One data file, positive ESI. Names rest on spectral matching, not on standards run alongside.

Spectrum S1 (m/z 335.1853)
171.1169 34 C13H15+ (loss of C6H12O5)
173.0963 38 C12H13O+ (loss of C7H14O4)
187.1116 41 C13H15O+ (loss of C6H12O4)
201.0910 34 C13H13O2+ (loss of C6H14O3)
215.1068 53 C14H15O2+ (loss of C5H12O3)
229.1225 54 C15H17O2+ (loss of C4H10O3)
233.1176 62 C14H17O3+ (loss of C5H10O2)
243.1013 34
243.1384 48 C16H19O2+ (loss of C3H8O3)
257.1178 44 C16H17O3+ (loss of C3H10O2)
257.1535 47 C17H21O2+ (loss of C2H6O3)
271.1694 36 C18H23O2+ (loss of CH2O2 + H2O)
275.1287 44 C16H19O4+ (loss of C3H8O)
285.1485 37 C18H21O3+ (loss of CH6O2)
303.1237 42
303.1597 39 C18H23O4+ (loss of CH4O)
317.1749 55 C19H25O4+ (loss of H2O)
335.1857 100 C19H27O5+ (precursor)
Result: The ion is C19H27O5+. Confidence 1.00. Elutes at 8.0 min.

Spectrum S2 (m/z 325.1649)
119.0857 27 C9H11+
137.0599 29 C8H9O2+ (loss of C9H16O4)
159.1170 28 C12H15+ (loss of C5H10O6)
173.0962 37 C12H13O+ (loss of C5H12O5)
177.0911 26 C11H13O2+ (loss of C6H12O4)
187.1122 52 C13H15O+ (loss of C4H10O5)
191.1068 32 C12H15O2+ (loss of C5H10O4)
205.0862 26 C12H13O3+ (loss of C5H12O3)
205.1226 66 C13H17O2+ (loss of C4H8O4)
215.1071 49 C14H15O2+ (loss of C3H10O4)
219.1019 32 C13H15O3+ (loss of C4H10O3)
229.1221 26 C15H17O2+ (loss of C2H8O4)
233.1174 100 C14H17O3+ (loss of C3H8O3)
247.1332 50 C15H19O3+ (loss of C2H6O3)
265.1436 66 C15H21O4+ (loss of C2H4O2)
275.1284 34 C16H19O4+ (loss of CH6O2)
293.1393 49 C16H21O5+ (loss of CH4O)
325.1683 40 C17H25O6+ (precursor)
Result: Ion C17H25O6+, likely [M+H]+ of C17H24O6; structure open. Confidence 0.85. Elutes at 8.1 min.

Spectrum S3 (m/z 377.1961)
171.1168 30 C13H15+
173.0961 36 C12H13O+
211.1124 32 C15H15O+ (loss of C6H14O5)
215.1075 30 C14H15O2+ (loss of C7H14O4)
229.1230 30 C15H17O2+ (loss of C6H12O4)
239.1436 30 C17H19O+ (loss of C4H10O5)
257.1179 31 C16H17O3+ (loss of C5H12O3)
257.1541 34 C17H21O2+ (loss of C4H8O4)
271.1336 33 C17H19O3+ (loss of C4H10O3)
271.1681 32
281.1539 37 C19H21O2+ (loss of C2H8O4)
285.1489 50 C18H21O3+ (loss of C3H8O3)
299.1284 33 C18H19O4+ (loss of C3H10O2)
299.1644 60 C19H23O3+ (loss of C2H6O3)
327.1597 52 C20H23O4+ (loss of CH6O2)
345.1705 42 C20H25O5+ (loss of CH4O)
359.1867 54 C21H27O5+ (loss of H2O)
377.1968 100 C21H29O6+ (precursor)
Result: Ion C21H29O6+, likely [M+H]+ of C21H28O6; structure open. Confidence 0.89. Elutes at 8.1 min.

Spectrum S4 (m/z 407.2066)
145.1015 44 C11H13+
199.1124 37 C14H15O+
227.1072 46 C15H15O2+ (loss of C7H16O5)
241.1223 44 C16H17O2+ (loss of C6H14O5)
255.1389 41 C17H19O2+ (loss of C5H12O5)
269.1181 43
269.1537 50 C18H21O2+ (loss of C4H10O5)
283.1332 45
287.1280 39 C17H19O4+ (loss of C5H12O3)
297.1491 46 C19H21O3+ (loss of C3H10O4)
311.1648 37 C20H23O3+ (loss of C2H8O4)
315.1591 41 C19H23O4+ (loss of C3H8O3)
329.1383 42 C19H21O5+ (loss of C3H10O2)
329.1749 64 C20H25O4+ (loss of C2H6O3)
357.1704 37 C21H25O5+ (loss of CH6O2)
375.1414 41
389.1998 44
407.2081 100 C22H31O7+ (precursor)
Result: Ion C22H31O7+, likely [M+H]+ of C22H30O7; structure open. Confidence 0.94. Elutes at 8.1 min.

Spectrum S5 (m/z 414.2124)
217.1223 38 C14H17O2+ (loss of C6H15NO6)
227.1078 47 C15H15O2+ (loss of C5H17NO6)
241.1225 41
245.1173 55
259.1333 64
273.1138 38
287.1283 76 C17H19O4+ (loss of C3H13NO4)
301.1441 52 C18H21O4+ (loss of C2H11NO4)
305.1387 67 C17H21O5+ (loss of C3H11NO3)
315.1226 34 C18H19O5+ (loss of C2H13NO3)
319.1541 89 C18H23O5+ (loss of C2H9NO3)
333.1332 54 C18H21O6+ (loss of C2H11NO2)
337.1652 44 C18H25O6+ (loss of C2H7NO2)
347.1495 82 C19H23O6+ (loss of CH9NO2)
351.1809 35 C19H27O6+ (loss of CH5NO2)
365.1595 100 C19H25O7+ (loss of CH7NO)
379.1763 87 C20H27O7+ (loss of H2O + NH3)
397.1895 36
Result: Ion C20H32NO8+, likely [M+NH4]+ of C20H28O8; structure open. Confidence 0.96. Elutes at 8.2 min.

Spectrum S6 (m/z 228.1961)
81.0701 43 C6H9+ (loss of C7H17NO2)
83.0858 40 C6H11+ (loss of C7H15NO2)
93.0700 13 C7H9+ (loss of C6H17NO2)
95.0856 100 C7H11+ (loss of C6H15NO2)
97.0649 10 C6H9O+ (loss of C7H17NO)
97.1013 29 C7H13+ (loss of C6H13NO2)
107.0856 8 C8H11+ (loss of C5H15NO2)
109.1013 62 C8H13+ (loss of C5H13NO2)
111.0806 11 C7H11O+ (loss of C6H15NO)
119.0856 17 C9H11+ (loss of C4H15NO2)
123.1169 9 C9H15+ (loss of C4H11NO2)
133.1013 23 C10H13+ (loss of C3H13NO2)
147.1171 11 C11H15+ (loss of C2H11NO2)
151.1483 11 C11H19+ (loss of C2H7NO2)
175.1484 68 C13H19+ (loss of 2 H2O + NH3)
193.1589 29 C13H21O+ (loss of H2O + NH3)
211.1696 8 C13H23O2+ (loss of NH3)
228.1961 13 C13H26NO2+ (precursor)
Result: The ion is C13H26NO2+. Likely class: Fatty Acyls. Confidence 1.00. Elutes at 8.2 min.

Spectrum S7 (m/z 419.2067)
105.0701 16 C8H9+
107.0855 20 C8H11+
119.0857 18 C9H11+
133.1014 15 C10H13+
143.0857 14 C11H11+
159.1171 14 C12H15+
161.0964 15 C11H13O+
169.1017 17 C13H13+
225.1281 14 C16H17O+ (loss of C7H14O6)
267.1400 17
295.1698 14 C20H23O2+ (loss of C3H8O5)
299.1653 15 C19H23O3+ (loss of C4H8O4)
309.1484 15 C20H21O3+ (loss of C3H10O4)
327.1586 16 C20H23O4+ (loss of C3H8O3)
341.1758 26 C21H25O4+ (loss of C2H6O3)
369.1714 17 C22H25O5+ (loss of CH6O2)
387.1839 21
419.2092 100 C23H31O7+ (precursor)
Result: The ion is C23H31O7+. Confidence 1.00. Elutes at 8.3 min.

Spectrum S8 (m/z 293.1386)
97.0649 19 C6H9O+ (loss of C10H12O4)
141.0547 36 C7H9O3+ (loss of C9H12O2)
145.1014 24 C11H13+ (loss of C5H8O5)
159.0809 22 C11H11O+ (loss of C5H10O4)
159.1171 31 C12H15+ (loss of C4H6O5)
173.0962 35 C12H13O+ (loss of C4H8O4)
187.1120 36 C13H15O+ (loss of C3H6O4)
193.0499 19 C10H9O4+ (loss of C6H12O)
201.0912 36 C13H13O2+ (loss of C3H8O3)
205.1226 24 C13H17O2+ (loss of C3H4O3)
215.1071 86 C14H15O2+ (loss of C2H6O3)
219.1015 30 C13H15O3+ (loss of C3H6O2)
233.1174 88 C14H17O3+ (loss of C2H4O2)
243.1019 85 C15H15O3+ (loss of CH6O2)
261.1124 100 C15H17O4+ (loss of CH4O)
275.1284 36 C16H19O4+ (loss of H2O)
275.1646 19
293.1385 73 C16H21O5+ (precursor)
Result: The ion is C16H21O5+. Confidence 1.00. Elutes at 8.3 min.

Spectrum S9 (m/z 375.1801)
93.0699 11 C7H9+
119.0856 11 C9H11+
157.1013 12 C12H13+
209.0969 11 C15H13O+ (loss of C6H14O5)
209.1332 11 C16H17+ (loss of C5H10O6)
237.1289 14
241.1226 15 C16H17O2+ (loss of C5H10O4)
255.1387 18 C17H19O2+ (loss of C4H8O4)
269.1541 20 C18H21O2+ (loss of C3H6O4)
279.1381 10 C19H19O2+ (loss of C2H8O4)
283.1335 14 C18H19O3+ (loss of C3H8O3)
297.1489 17 C19H21O3+ (loss of C2H6O3)
315.1590 18 C19H23O4+ (loss of C2H4O2)
325.1437 13 C20H21O4+ (loss of CH6O2)
329.1752 13 C20H25O4+ (loss of CH2O2)
343.1592 17
357.1697 19 C21H25O5+ (loss of H2O)
375.1796 100 C21H27O6+ (precursor)
Result: The ion is C21H27O6+. Confidence 1.00. Elutes at 8.3 min.

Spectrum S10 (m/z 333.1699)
157.1013 28 C12H13+ (loss of C7H12O5)
171.1169 24 C13H15+ (loss of C6H10O5)
185.0963 20 C13H13O+ (loss of C6H12O4)
199.1122 23 C14H15O+ (loss of C5H10O4)
213.0920 23 C14H13O2+ (loss of C5H12O3)
213.1277 30 C15H17O+ (loss of C4H8O4)
227.1073 23 C15H15O2+ (loss of C4H10O3)
227.1438 24 C16H19O+ (loss of C3H6O4)
241.1231 21 C16H17O2+ (loss of C3H8O3)
255.1383 34 C17H19O2+ (loss of C2H6O3)
273.1133 19 C16H17O4+ (loss of C3H8O)
273.1489 32 C17H21O3+ (loss of C2H4O2)
287.1646 27 C18H23O3+ (loss of CH2O2)
301.1086 20
301.1443 33 C18H21O4+ (loss of CH4O)
315.1598 36 C19H23O4+ (loss of H2O)
315.1963 24
333.1696 100 C19H25O5+ (precursor)
Result: The ion is C19H25O5+. Confidence 1.00. Elutes at 8.3 min.

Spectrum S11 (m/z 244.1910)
81.0701 7 C6H9+ (loss of C7H17NO3)
83.0857 8 C6H11+ (loss of C7H15NO3)
93.0700 7 C7H9+ (loss of C6H17NO3)
95.0856 3
97.0649 4
107.0857 6 C8H11+ (loss of C5H15NO3)
109.1013 3
111.0806 4
121.1013 5 C9H13+ (loss of C4H13NO3)
135.1169 3
149.1327 28 C11H17+ (loss of C2H9NO3)
159.1170 6 C12H15+ (loss of CH11NO3)
166.1593 21 C11H20N+ (loss of C2H6O3)
167.1433 14 C11H19O+ (loss of C2H7NO2)
177.1276 4
184.1698 5 C11H22NO+ (loss of C2H4O2)
194.1542 4
212.1648 100 C12H22NO2+ (loss of CH4O)
Result: Ion C13H26NO3+, likely [M+H]+ of C13H25NO3; structure open. Likely class: Fatty Acyls. Confidence 1.00. Elutes at 8.3 min.

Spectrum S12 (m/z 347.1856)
157.1014 20 C12H13+ (loss of C8H14O5)
171.1171 22 C13H15+ (loss of C7H12O5)
199.1120 26 C14H15O+ (loss of C6H12O4)
209.1333 21 C16H17+ (loss of C4H10O5)
213.1277 24 C15H17O+ (loss of C5H10O4)
227.1072 28 C15H15O2+ (loss of C5H12O3)
227.1433 24 C16H19O+ (loss of C4H8O4)
241.1226 24 C16H17O2+ (loss of C4H10O3)
241.1589 22 C17H21O+ (loss of C3H6O4)
255.1378 25 C17H19O2+ (loss of C3H8O3)
269.1540 32 C18H21O2+ (loss of C2H6O3)
283.1697 23 C19H23O2+ (loss of CH2O2 + H2O)
287.1289 28 C17H19O4+ (loss of C3H8O)
287.1646 42 C18H23O3+ (loss of C2H4O2)
301.1805 27 C19H25O3+ (loss of CH2O2)
315.1601 28 C19H23O4+ (loss of CH4O)
329.1754 49 C20H25O4+ (loss of H2O)
347.1858 100 C20H27O5+ (precursor)
Result: The ion is C20H27O5+. Confidence 1.00. Elutes at 8.4 min.

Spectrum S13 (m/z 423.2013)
93.0701 62 C7H9+
107.0857 69 C8H11+
109.0650 74 C7H9O+
133.1017 67 C10H13+
157.1010 68 C12H13+
173.0959 68 C12H13O+
225.1273 78 C16H17O+ (loss of C6H14O7)
253.1231 68
267.1382 71
271.1334 98 C17H19O3+ (loss of C5H12O5)
285.1487 84 C18H21O3+ (loss of C4H10O5)
299.1643 65 C19H23O3+ (loss of C3H8O5)
313.1441 100 C19H21O4+ (loss of C3H10O4)
327.1589 85 C20H23O4+ (loss of C2H8O4)
331.1541 64 C19H23O5+ (loss of C3H8O3)
345.1701 78 C20H25O5+ (loss of C2H6O3)
373.1643 64 C21H25O6+ (loss of CH6O2)
391.1794 63
Result: Ion C22H31O8+, likely [M+H]+ of C22H30O8; structure open. Confidence 0.86. Elutes at 8.4 min.

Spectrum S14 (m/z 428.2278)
241.1239 47
255.1384 54
259.1331 32
273.1493 53
283.1335 56 C18H19O3+ (loss of C3H15NO5)
287.1646 34 C18H23O3+ (loss of C3H11NO5)
301.1441 74 C18H21O4+ (loss of C3H13NO4)
315.1596 81 C19H23O4+ (loss of C2H11NO4)
319.1542 52 C18H23O5+ (loss of C3H11NO3)
329.1388 51 C19H21O5+ (loss of C2H13NO3)
333.1702 82 C19H25O5+ (loss of C2H9NO3)
343.1547 44 C20H23O5+ (loss of CH11NO3)
347.1865 33 C20H27O5+ (loss of CH7NO3)
361.1650 90 C20H25O6+ (loss of CH9NO2)
379.1780 80
392.2819 31
393.1921 100 C21H29O7+ (loss of H2O + NH3)
411.2053 33
Result: Ion C21H34NO8+, likely [M+NH4]+ of C21H30O8; structure open. Confidence 0.96. Elutes at 8.4 min.

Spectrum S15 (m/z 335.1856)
145.1014 25 C11H13+ (loss of C8H14O5)
171.1169 25 C13H15+ (loss of C6H12O5)
173.0966 23 C12H13O+ (loss of C7H14O4)
187.1119 28 C13H15O+ (loss of C6H12O4)
215.1074 31 C14H15O2+ (loss of C5H12O3)
215.1425 24 C15H19O+ (loss of C4H8O4)
229.1223 27 C15H17O2+ (loss of C4H10O3)
243.1009 27
243.1376 28 C16H19O2+ (loss of C3H8O3)
257.1170 24 C16H17O3+ (loss of C3H10O2)
257.1540 42 C17H21O2+ (loss of C2H6O3)
275.1288 30 C16H19O4+ (loss of C3H8O)
275.1632 25
285.1492 26 C18H21O3+ (loss of CH6O2)
303.1239 27
303.1599 78 C18H23O4+ (loss of CH4O)
317.1750 32 C19H25O4+ (loss of H2O)
335.1856 100 C19H27O5+ (precursor)
Result: The ion is C19H27O5+. Confidence 1.00. Elutes at 8.4 min.

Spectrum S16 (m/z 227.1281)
81.0702 1
93.0700 2
105.0698 2
107.0857 8 C8H11+ (loss of C4H8O4)
109.1014 4
111.0806 5 C7H11O+ (loss of C5H8O3)
121.1014 20 C9H13+ (loss of C3H6O4)
125.0963 26 C8H13O+ (loss of C4H6O3)
131.0856 2
135.0806 4
149.0964 35 C10H13O+ (loss of C2H6O3)
151.1118 2
153.0913 100 C9H13O2+ (loss of C3H6O2)
167.1070 3
177.0914 4
181.1225 5 C11H17O2+ (loss of CH2O2)
195.1012 2
227.1276 9 C12H19O4+ (precursor)
Result: Ion C12H19O4+, likely [M+H]+ of C12H18O4; structure open. Confidence 0.93. Elutes at 8.5 min.

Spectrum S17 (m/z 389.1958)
101.0422 13
105.0702 12 C8H9+
107.0858 13 C8H11+
119.0856 15 C9H11+
157.1007 13 C12H13+
171.1174 13 C13H15+
265.1600 12 C19H21O+ (loss of C3H8O5)
269.1214 14
269.1520 16
283.1700 15 C19H23O2+ (loss of C3H6O4)
293.1542 12 C20H21O2+ (loss of C2H8O4)
311.1648 20 C20H23O3+ (loss of C2H6O3)
329.1765 15 C20H25O4+ (loss of C2H4O2)
339.1595 12 C21H23O4+ (loss of CH6O2)
343.1932 13
357.1705 17 C21H25O5+ (loss of CH4O)
371.1861 19 C22H27O5+ (loss of H2O)
389.1959 100 C22H29O6+ (precursor)
Result: The ion is C22H29O6+. Confidence 1.00. Elutes at 8.6 min.

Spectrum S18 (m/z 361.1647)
159.1172 14 C12H15+
173.0963 15 C12H13O+ (loss of C8H12O5)
199.1127 15 C14H15O+ (loss of C6H10O5)
227.1066 13 C15H15O2+ (loss of C5H10O4)
241.1225 19 C16H17O2+ (loss of C4H8O4)
255.1392 19 C17H19O2+ (loss of C3H6O4)
269.1194 13
269.1540 18 C18H21O2+ (loss of C2H4O4)
283.1365 19
283.1663 19
301.1452 18
301.1814 13
311.1654 16
315.1603 13 C19H23O4+ (loss of CH2O2)
329.1469 14
329.1742 16
343.1920 17
361.1640 100 C20H25O6+ (precursor)
Result: The ion is C20H25O6+. Confidence 0.99. Elutes at 8.6 min.

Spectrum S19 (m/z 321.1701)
107.0857 99 C8H11+
119.0859 24 C9H11+
173.0961 31 C12H13O+ (loss of C6H12O4)
187.1116 31 C13H15O+ (loss of C5H10O4)
201.0915 32 C13H13O2+ (loss of C5H12O3)
201.1278 33 C14H17O+ (loss of C4H8O4)
215.1073 27 C14H15O2+ (loss of C4H10O3)
215.1434 24 C15H19O+ (loss of C3H6O4)
219.1379 25 C14H19O2+ (loss of C4H6O3)
229.1226 35 C15H17O2+ (loss of C3H8O3)
243.1387 49 C16H19O2+ (loss of C2H6O3)
261.1490 44 C16H21O3+ (loss of C2H4O2)
271.1337 31 C17H19O3+ (loss of CH6O2)
275.1647 25 C17H23O3+ (loss of CH2O2)
289.1076 25
289.1436 46 C17H21O4+ (loss of CH4O)
303.1595 39 C18H23O4+ (loss of H2O)
321.1696 100 C18H25O5+ (precursor)
Result: Ion C18H25O5+, likely [M+H]+ of C18H24O5; structure open. Confidence 0.83. Elutes at 8.6 min.

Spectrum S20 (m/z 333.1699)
119.0858 25 C9H11+
145.1015 23 C11H13+ (loss of C8H12O5)
157.1017 24 C12H13+ (loss of C7H12O5)
171.1168 27 C13H15+ (loss of C6H10O5)
185.1330 26 C14H17+ (loss of C5H8O5)
199.1121 23 C14H15O+ (loss of C5H10O4)
213.1279 32 C15H17O+ (loss of C4H8O4)
227.1438 26 C16H19O+ (loss of C3H6O4)
231.1384 23 C15H19O2+ (loss of C4H6O3)
241.1228 25 C16H17O2+ (loss of C3H8O3)
255.1381 27 C17H19O2+ (loss of C2H6O3)
259.1327 22 C16H19O3+ (loss of C3H6O2)
273.1489 34 C17H21O3+ (loss of C2H4O2)
287.1648 23 C18H23O3+ (loss of CH2O2)
301.1441 32 C18H21O4+ (loss of CH4O)
315.1594 36 C19H23O4+ (loss of H2O)
315.1962 33
333.1693 100 C19H25O5+ (precursor)
Result: The ion is C19H25O5+. Confidence 1.00. Elutes at 8.8 min.

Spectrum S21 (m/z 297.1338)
121.0651 7 C8H9O+ (loss of C7H12O5)
145.0650 13 C10H9O+ (loss of C5H12O5)
149.0963 8 C10H13O+ (loss of C5H8O5)
159.0808 10 C11H11O+ (loss of C4H10O5)
161.0964 22 C11H13O+ (loss of C4H8O5)
173.0600 97
177.0550 12 C10H9O3+ (loss of C5H12O3)
177.0912 16 C11H13O2+ (loss of C4H8O4)
187.0756 9 C12H11O2+ (loss of C3H10O4)
188.0835 26 C12H12O2+•
189.0913 40 C12H13O2+ (loss of C3H8O4)
205.0863 75 C12H13O3+ (loss of C3H8O3)
205.1211 9
206.0940 13 C12H14O3+•
209.0811 17 C11H13O4+ (loss of C4H8O2)
221.1177 47 C13H17O3+ (loss of C2H4O3)
237.1123 100 C13H17O4+ (loss of C2H4O2)
265.1073 22 C14H17O5+ (loss of CH4O)
Result: Ion C15H21O6+, likely [M+H]+ of C15H20O6; structure open. Confidence 0.90. Elutes at 8.8 min.

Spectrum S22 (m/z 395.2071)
107.0859 64 C8H11+
157.1013 76 C12H13+
171.1169 57 C13H15+
173.0959 56 C12H13O+
189.0917 57 C12H13O2+
201.0907 64 C13H13O2+ (loss of C8H18O5)
215.1076 66 C14H15O2+ (loss of C7H16O5)
229.1224 66 C15H17O2+ (loss of C6H14O5)
243.1019 58
243.1389 80 C16H19O2+ (loss of C5H12O5)
257.1546 92 C17H21O2+ (loss of C4H10O5)
267.1388 60 C18H19O2+ (loss of C3H12O5)
271.1339 57
285.1489 90 C18H21O3+ (loss of C3H10O4)
303.1591 62 C18H23O4+ (loss of C3H8O3)
317.1758 100 C19H25O4+ (loss of C2H6O3)
345.1702 72 C20H25O5+ (loss of CH6O2)
363.1806 85 C20H27O6+ (loss of CH4O)
Result: Ion C21H31O7+, likely [M+H]+ of C21H30O7; structure open. Confidence 0.73. Elutes at 8.9 min.

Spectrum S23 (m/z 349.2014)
119.0858 29 C9H11+
157.1013 29 C12H13+ (loss of C8H16O5)
169.1016 29 C13H13+ (loss of C7H16O5)
173.0966 30 C12H13O+ (loss of C8H16O4)
215.1074 34 C14H15O2+ (loss of C6H14O3)
229.1228 38 C15H17O2+ (loss of C5H12O3)
243.1385 33 C16H19O2+ (loss of C4H10O3)
257.1189 33
257.1543 49 C17H21O2+ (loss of C3H8O3)
271.1340 44 C17H19O3+ (loss of C3H10O2)
271.1683 38
285.1856 30 C19H25O2+ (loss of CH2O2 + H2O)
289.1443 32 C17H21O4+ (loss of C3H8O)
299.1650 31 C19H23O3+ (loss of CH6O2)
317.1390 36
317.1758 32 C19H25O4+ (loss of CH4O)
331.1913 56 C20H27O4+ (loss of H2O)
349.2011 100 C20H29O5+ (precursor)
Result: The ion is C20H29O5+. Confidence 1.00. Elutes at 9.0 min.

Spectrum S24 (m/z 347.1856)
107.0859 22 C8H11+
157.1016 27 C12H13+ (loss of C8H14O5)
171.1169 26 C13H15+ (loss of C7H12O5)
199.1121 22 C14H15O+ (loss of C6H12O4)
213.1272 26 C15H17O+ (loss of C5H10O4)
227.1080 23
227.1436 27 C16H19O+ (loss of C4H8O4)
241.1224 28 C16H17O2+ (loss of C4H10O3)
241.1599 22 C17H21O+ (loss of C3H6O4)
255.1390 22 C17H19O2+ (loss of C3H8O3)
269.1542 46 C18H21O2+ (loss of C2H6O3)
287.1281 28 C17H19O4+ (loss of C3H8O)
287.1645 42 C18H23O3+ (loss of C2H4O2)
301.1804 34 C19H25O3+ (loss of CH2O2)
315.1230 22
315.1594 35 C19H23O4+ (loss of CH4O)
329.1756 43 C20H25O4+ (loss of H2O)
347.1853 100 C20H27O5+ (precursor)
Result: The ion is C20H27O5+. Confidence 1.00. Elutes at 9.0 min.

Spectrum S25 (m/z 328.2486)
81.0701 4
84.0445 2
93.0700 2
95.0857 5
97.0650 1
98.0602 3
98.0966 3
99.0806 5
107.0857 2 C8H11+
112.1123 1 C7H14N+
123.0807 5 C8H11O+
135.1170 2 C10H15+ (loss of C8H19NO4)
140.1072 28 C8H14NO+ (loss of C10H20O3)
141.0912 4
158.1179 100 C8H16NO2+ (loss of C10H18O2)
176.1284 43 C8H18NO3+ (loss of C10H16O)
310.2381 13 C18H32NO3+ (loss of H2O)
328.2489 34 C18H34NO4+ (precursor)
Result: [M+H]+ of C18H33NO4; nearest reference CC(C)CC1NC(=O)CCCCCCCC(C)OC(=O)CC1O, or a close isomer. Elutes at 9.0 min.

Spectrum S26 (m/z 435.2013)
93.0700 13 C7H9+
95.0860 7 C7H11+
119.0856 9 C9H11+
133.1011 9 C10H13+
157.1017 8 C12H13+
159.0810 8 C11H11O+
159.1173 9 C12H15+
239.0002 8
269.1538 8 C18H21O2+ (loss of C5H10O6)
283.1335 9 C18H19O3+ (loss of C5H12O5)
297.1497 10 C19H21O3+ (loss of C4H10O5)
315.1596 8 C19H23O4+ (loss of C4H8O4)
325.1446 8 C20H21O4+ (loss of C3H10O4)
343.1552 8 C20H23O5+ (loss of C3H8O3)
357.1693 11 C21H25O5+ (loss of C2H6O3)
403.1760 8 C22H27O7+ (loss of CH4O)
417.1893 7
435.1998 100 C23H31O8+ (precursor)
Result: Ion C23H31O8+, likely [M+H]+ of C23H30O8; structure open. Confidence 0.71. Elutes at 9.1 min.

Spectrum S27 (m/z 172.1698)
81.0701 1
85.1014 1 C6H13+ (loss of C4H9NO)
86.0603 1
88.0759 21 C4H10NO+ (loss of C6H12)
95.0856 1 C7H11+ (loss of C3H11NO)
100.0759 1 C5H10NO+ (loss of C5H12)
102.0916 11 C5H12NO+ (loss of C5H10)
116.1074 3 C6H14NO+ (loss of C4H8)
125.9612 1
148.9774 2
172.1700 100 C10H22NO+ (precursor)
Result: Ion C10H22NO+, likely [M+H]+ of C10H21NO; structure open. Confidence 0.97. Elutes at 9.1 min.
Chance of each structure for C10H21NO [M+H]+: Decanamide, CCCCCCCCCC(N)=O 0.12; N,N-Dimethyloctanamide, CCCCCCCC(=O)N(C)C 0.07; not listed 0.81

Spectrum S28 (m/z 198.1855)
81.0703 29 C6H9+ (loss of C6H15NO)
83.0858 73 C6H11+ (loss of C6H13NO)
86.0604 14 C4H8NO+ (loss of C8H16)
91.0544 57 C7H7+ (loss of C5H17NO)
93.0700 17 C7H9+ (loss of C5H15NO)
95.0855 22 C7H11+ (loss of C5H13NO)
97.0651 18 C6H9O+ (loss of C6H15N)
97.1014 47 C7H13+ (loss of C5H11NO)
100.0758 18 C5H10NO+ (loss of C7H14)
107.0857 33 C8H11+ (loss of C4H13NO)
111.0807 21 C7H11O+ (loss of C5H13N)
114.0916 24 C6H12NO+ (loss of C6H12)
121.1015 27 C9H13+ (loss of C3H11NO)
125.0964 15 C8H13O+ (loss of C4H11N)
151.9789 15
163.1485 89 C12H19+ (loss of H2O + NH3)
181.1590 54 C12H21O+ (loss of NH3)
198.1856 100 C12H24NO+ (precursor)
Result: The ion is C12H24NO+. Confidence 1.00. Elutes at 9.2 min.

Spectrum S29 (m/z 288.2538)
85.1013 2 C6H13+
88.0759 100 C4H10NO+
95.0857 2 C7H11+ (loss of C9H23NO3)
106.0864 37 C4H12NO2+ (loss of C12H22O)
109.1013 2 C8H13+ (loss of C8H21NO3)
227.2010 54 C14H27O2+ (loss of C2H7NO)
288.2542 33 C16H34NO3+ (precursor)
Result: Putatively Lauryl diethanolamide (C16H33NO3, [M+H]+): C(CO)N(CCO)C(=O)CCCCCCCCCCC The spectrum does not place double bonds or branches. Class: Lipids and lipid-like molecules > Fatty Acyls. Elutes at 9.2 min.

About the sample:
Source given for the study: environmental samples
Instrument: Q Exactive
Sample: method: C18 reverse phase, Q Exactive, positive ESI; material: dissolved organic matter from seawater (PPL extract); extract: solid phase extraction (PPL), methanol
Dataset: Lab ETNP 2017 and 2018
